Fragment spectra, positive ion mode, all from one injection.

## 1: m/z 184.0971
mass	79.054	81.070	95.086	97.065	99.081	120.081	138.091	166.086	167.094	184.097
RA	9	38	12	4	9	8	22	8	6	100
ion	C6H7+	C6H9+	C7H11+ loss of C2H3NO3	C6H9O+ loss of C3H5NO2	C6H11O+ loss of C3H3NO2	C8H10N+ loss of CH2O2 + H2O	C8H12NO+ loss of CH2O2	C9H12NO2+ loss of H2O	C9H13NO2+•	C9H14NO3+ precursor
Likely formula C9H13NO3 ([M+H]+, ion C9H14NO3+). Elutes at 2.8 min.
Candidates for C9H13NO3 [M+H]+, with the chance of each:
- 3-hydroxyimino-1-oxaspiro[4.5]decan-2-one, O=C1OC2(CCCCC2)CC1=NO (0.28)
- 4-hydroxyimino-1-oxaspiro[4.5]decan-2-one, O=C1CC(=NO)C2(CCCCC2)O1 (0.11)
- CC1(C)CC2(CC(C(=O)O)=NO2)C1 (0.08)
- 8-methyl-1-oxa-2-azaspiro[4.4]non-2-ene-3-carboxylic acid, CC1CCC2(CC(C(=O)O)=NO2)C1 (0.07)
- 1-oxa-2-azaspiro[4.5]dec-2-ene-3-carboxylic acid, O=C(O)C1=NOC2(CCCCC2)C1 (0.04)
- other (0.42)

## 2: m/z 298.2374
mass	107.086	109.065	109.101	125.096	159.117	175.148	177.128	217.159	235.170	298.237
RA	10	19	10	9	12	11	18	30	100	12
ion	C8H11+	C7H9O+	C8H13+	C8H13O+	C12H15+	-	-	C15H21O+ loss of C2H11NO2	C15H23O2+ loss of C2H9NO	C17H32NO3+ precursor
Likely formula C17H28O3 ([M+NH4]+, ion C17H32NO3+). Elutes at 2.9 min.

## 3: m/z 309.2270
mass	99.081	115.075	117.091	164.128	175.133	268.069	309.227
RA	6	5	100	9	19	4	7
ion	C6H11O+	C6H11O2+	C6H13O2+	-	C9H19O3+	-	C15H33O6+ precursor
Likely formula C15H32O6 ([M+H]+, ion C15H33O6+). Class: Organooxygen compounds. Elutes at 2.8 min.
Candidates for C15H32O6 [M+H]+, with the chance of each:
- PPG (5), CC(O)COC(C)COC(C)COC(C)COC(C)CO (0.20)
- OCCCOCCCOCCCOCCCOCCCO (0.10)
- CC(O)COCC(C)OC(C)COCC(C)OC(C)CO (0.08)
- CC(O)COC(C)COCC(C)OCC(C)OCC(C)O (0.05)
- CC(O)COCC(C)OCC(C)OCC(C)OCC(C)O (in silico) (0.03)
- other (0.54)

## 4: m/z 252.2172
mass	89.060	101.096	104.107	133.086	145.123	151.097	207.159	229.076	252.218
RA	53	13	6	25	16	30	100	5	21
ion	C4H9O2+	C6H13O+	-	C6H13O3+	-	C6H15O4+	C10H23O4+ loss of C2H7N	-	C12H30NO4+ precursor
Likely formula C12H26O4 ([M+NH4]+, ion C12H30NO4+). Class: Organooxygen compounds. Elutes at 2.7 min.

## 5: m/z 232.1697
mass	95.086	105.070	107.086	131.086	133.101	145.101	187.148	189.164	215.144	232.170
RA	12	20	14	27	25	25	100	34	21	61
ion	C7H11+	C8H9+	C8H11+	C10H11+	C10H13+ loss of C5H9NO	C11H13+ loss of C4H9NO	C14H19+ loss of CH3NO	C14H21+ loss of HNCO	C15H19O+ loss of NH3	C15H22NO+ precursor
The ion is C15H22NO+. Elutes at 3.0 min.

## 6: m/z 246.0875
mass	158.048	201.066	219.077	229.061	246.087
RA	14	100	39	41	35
ion	C9H6N2O+•	C11H9N2O2+ loss of CH3NO	C11H11N2O3+ loss of HCN	C12H9N2O3+ loss of NH3	C12H12N3O3+ precursor
Dipyrimicin B, C12H11N3O3, [M+H]+, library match (level 2). SMILES COc1cc(C(N)=O)nc(-c2ccccn2)c1O. Belongs to Organoheterocyclic compounds / Pyridines and derivatives. Elutes at 2.9 min.

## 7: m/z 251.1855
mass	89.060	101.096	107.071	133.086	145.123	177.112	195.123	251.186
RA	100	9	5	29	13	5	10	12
ion	C4H9O2+ (piece *CCOCCO)	C6H13O+ (piece *CCOCCCC)	C4H11O3+ (piece *OCCOCCO)	C6H13O3+ (piece *CCOCCOCCO)	C8H17O2+ (piece *CCOCCOCCCC)	C8H17O4+ (piece *CCOCCOCCOCCO)	C8H19O5+ (piece *OCCOCCOCCOCCO)	C12H27O5+ precursor
Level 2: Tetraethyleneglycol monobutyl ether | C12H26O5 | [M+H]+ | CCCCOCCOCCOCCOCCO. Elutes at 2.9 min.

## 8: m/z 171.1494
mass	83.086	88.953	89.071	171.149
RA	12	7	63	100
ion	C6H11+ loss of C3H8N2O	-	C3H9N2O+ loss of C6H10	C9H19N2O+ precursor
Likely formula C9H18N2O ([M+H]+, ion C9H19N2O+). Elutes at 2.8 min.
Candidates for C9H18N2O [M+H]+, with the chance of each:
- 2-amino-N-cyclohexylpropanamide, CC(N)C(=O)NC1CCCCC1 (0.08)
- 2-(methylamino)-N-(1-methylcyclopentyl)acetamide, CNCC(=O)NC1(C)CCCC1 (0.04)
- 1-Cyclohexyl-3-ethylurea, CCNC(=O)NC1CCCCC1 (0.04)
- other (0.84)

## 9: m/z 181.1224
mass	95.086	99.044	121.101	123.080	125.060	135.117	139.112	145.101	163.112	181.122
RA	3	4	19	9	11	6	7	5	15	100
ion	C7H11+ loss of C4H6O2	C5H7O2+ loss of C6H10	C9H13+ loss of C2H4O2	C8H11O+ loss of C3H6O	C7H9O2+ loss of C4H8	C10H15+ loss of CH2O2	C9H15O+ loss of C2H2O	C11H13+ loss of 2 H2O	C11H15O+ loss of H2O	C11H17O2+ precursor
Likely formula C11H16O2 ([M+H]+, ion C11H17O2+). Elutes at 3.0 min.

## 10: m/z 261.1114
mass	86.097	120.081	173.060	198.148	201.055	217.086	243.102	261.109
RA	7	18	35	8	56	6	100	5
ion	-	-	C11H9O2+ loss of C4H8O2	-	C12H9O3+ loss of C3H8O	C13H13O3+ loss of C2H4O	C15H15O3+ loss of H2O	C15H17O4+ precursor
Formula only (level 4): ion C15H17O4+; adduct uncertain. Elutes at 3.0 min.

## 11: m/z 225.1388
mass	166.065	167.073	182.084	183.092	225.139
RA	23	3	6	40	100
ion	C12H8N+ loss of C3H9N	-	C12H10N2+•	C12H11N2+ loss of C3H6	C15H17N2+ precursor
Likely formula C15H16N2 ([M+H]+, ion C15H17N2+). Elutes at 3.0 min.

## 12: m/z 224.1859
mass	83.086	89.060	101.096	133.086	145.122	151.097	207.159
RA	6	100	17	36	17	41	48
ion	C6H11+	C4H9O2+ (piece *CCOCCO)	C6H13O+ (piece *CCOCCCC)	-	C8H17O2+ (piece *CCOCCOCCCC)	C6H15O4+ (piece *OCCOCCOCCO)	C10H23O4+ loss of NH3
[M+NH4]+ of C10H22O4: Triethylene glycol monobutyl ether, CCCCOCCOCCOCCO. Class: Organooxygen compounds. Elutes at 2.7 min.
Candidates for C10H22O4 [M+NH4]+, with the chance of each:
- Triethylene glycol monobutyl ether, CCCCOCCOCCOCCO (0.96)
- other (0.04)

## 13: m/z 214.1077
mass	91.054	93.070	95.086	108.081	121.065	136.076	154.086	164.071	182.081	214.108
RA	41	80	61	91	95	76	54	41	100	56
ion	C7H7+	C7H9+	C7H11+	C7H10N+	C8H9O+ loss of C2H7NO3	C8H10NO+ loss of C2H6O3	C8H12NO2+ loss of C2H4O2	C9H10NO2+ loss of CH6O2	C9H12NO3+ loss of CH4O	C10H16NO4+ precursor
The ion is C10H16NO4+. Elutes at 2.8 min.

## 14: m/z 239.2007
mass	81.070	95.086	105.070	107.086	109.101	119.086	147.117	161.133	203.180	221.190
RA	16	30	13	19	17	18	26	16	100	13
ion	C6H9+	C7H11+	C8H9+	C8H11+	C8H13+	C9H11+	-	C12H17+ loss of C3H10O2	C15H23+ loss of 2 H2O	C15H25O+ loss of H2O
Likely formula C15H26O2 ([M+H]+, ion C15H27O2+). Elutes at 2.9 min.

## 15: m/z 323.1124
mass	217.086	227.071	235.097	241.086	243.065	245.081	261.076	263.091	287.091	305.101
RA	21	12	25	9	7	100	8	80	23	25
ion	C13H13O3+	C14H11O3+ loss of C2H8O4	C13H15O4+ loss of C3H4O3	C15H13O3+ loss of CH6O4	C14H11O4+ loss of C2H8O3	C14H13O4+ loss of C2H6O3	C14H13O5+ loss of C2H6O2	C14H15O5+ loss of C2H4O2	C16H15O5+ loss of 2 H2O	C16H17O6+ loss of H2O
The ion is C16H19O7+. Elutes at 2.9 min.

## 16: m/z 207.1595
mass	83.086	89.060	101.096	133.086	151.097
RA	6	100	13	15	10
ion	C6H11+	C4H9O2+	C6H13O+	C6H13O3+ loss of C4H10O	C6H15O4+ loss of C4H8
The ion is C10H23O4+. Class: Organooxygen compounds. Elutes at 2.7 min.

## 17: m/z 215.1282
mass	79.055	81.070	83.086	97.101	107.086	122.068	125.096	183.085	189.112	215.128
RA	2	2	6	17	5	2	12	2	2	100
ion	C6H7+	C6H9+	C6H11+	C7H13+	C8H11+	-	C8H13O+ loss of C3H6O3	-	C9H17O4+ loss of C2H2	C11H19O4+ precursor
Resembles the [M+H]+ spectrum of Azelaic acid (O=C(O)CCCCCCCC(=O)O, m/z 189.1121); the precursor differs by +C2H2. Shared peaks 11, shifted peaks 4. Ion C11H19O4+, neutral C11H18O4. The scaffold is a hypothesis. Elutes at 2.9 min.

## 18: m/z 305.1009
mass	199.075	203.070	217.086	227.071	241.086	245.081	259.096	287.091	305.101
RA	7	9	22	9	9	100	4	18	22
ion	C13H11O2+	C12H11O3+	C13H13O3+ loss of C3H4O3	C14H11O3+ loss of C2H6O3	C15H13O3+ loss of CH2O2 + H2O	C14H13O4+ loss of C2H4O2	C15H15O4+ loss of CH2O2	C16H15O5+ loss of H2O	C16H17O6+ precursor
Tentative composition C16H17O6+. This ion alone may not settle the call. May be an in-source fragment of scan 15. Elutes at 2.9 min.

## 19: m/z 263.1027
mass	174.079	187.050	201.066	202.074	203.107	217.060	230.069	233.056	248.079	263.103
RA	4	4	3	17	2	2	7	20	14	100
ion	C10H10N2O+•	C10H7N2O2+ loss of C3H8O2	C11H9N2O2+ loss of C2H6O2	C11H10N2O2+•	-	C11H9N2O3+ loss of C2H6O	C12H10N2O3+•	C11H9N2O4+ loss of C2H6	C12H12N2O4+•	C13H15N2O4+ precursor
Likely formula C13H14N2O4 ([M+H]+, ion C13H15N2O4+). Elutes at 2.9 min.
Candidates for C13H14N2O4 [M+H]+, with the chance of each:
- 3-(2,3,4-trimethoxyphenyl)-1H-pyrazin-2-one, COc1ccc(-c2ncc[nH]c2=O)c(OC)c1OC (0.10)
- 3-(2,3,4-trimethoxyphenyl)-1H-pyridazin-6-one, COc1ccc(-c2ccc(=O)[nH]n2)c(OC)c1OC (0.07)
- 3-(3,4,5-trimethoxyphenyl)-1H-pyrazin-2-one, COc1cc(-c2ncc[nH]c2=O)cc(OC)c1OC (0.05)
- 6-(2,3,4-trimethoxyphenyl)-1H-pyrimidin-2-one, COc1ccc(-c2ccnc(=O)[nH]2)c(OC)c1OC (0.03)
- other (0.75)

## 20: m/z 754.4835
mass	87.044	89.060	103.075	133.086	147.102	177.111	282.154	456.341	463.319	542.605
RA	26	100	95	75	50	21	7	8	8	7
ion	C4H7O2+	C4H9O2+	C5H11O2+	C6H13O3+	C7H15O3+	C8H17O4+	C11H24NO7+	-	-	-
Likely formula C33H68O17 ([M+NH4]+, ion C33H72NO17+). Class: Organooxygen compounds. Elutes at 2.9 min.
Candidates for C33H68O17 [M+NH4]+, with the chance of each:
- COCCOCCOCCOCCOCCOCCOCCOCCOCCOCCOCCOCCOCCOCCOCCOCCO (0.48)
- other (0.52)

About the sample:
Species: Amycolatopsis
Acquired on: Q-Exactive
Study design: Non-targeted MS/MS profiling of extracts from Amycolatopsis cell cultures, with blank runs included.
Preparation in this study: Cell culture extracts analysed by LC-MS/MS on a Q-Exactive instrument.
Material: cell culture extract
Method: Q-Exactive LC-MS/MS
Title: Amycolatopsis Extracts
Keywords: Amycolatopsis, LC-MS/MS, extracts
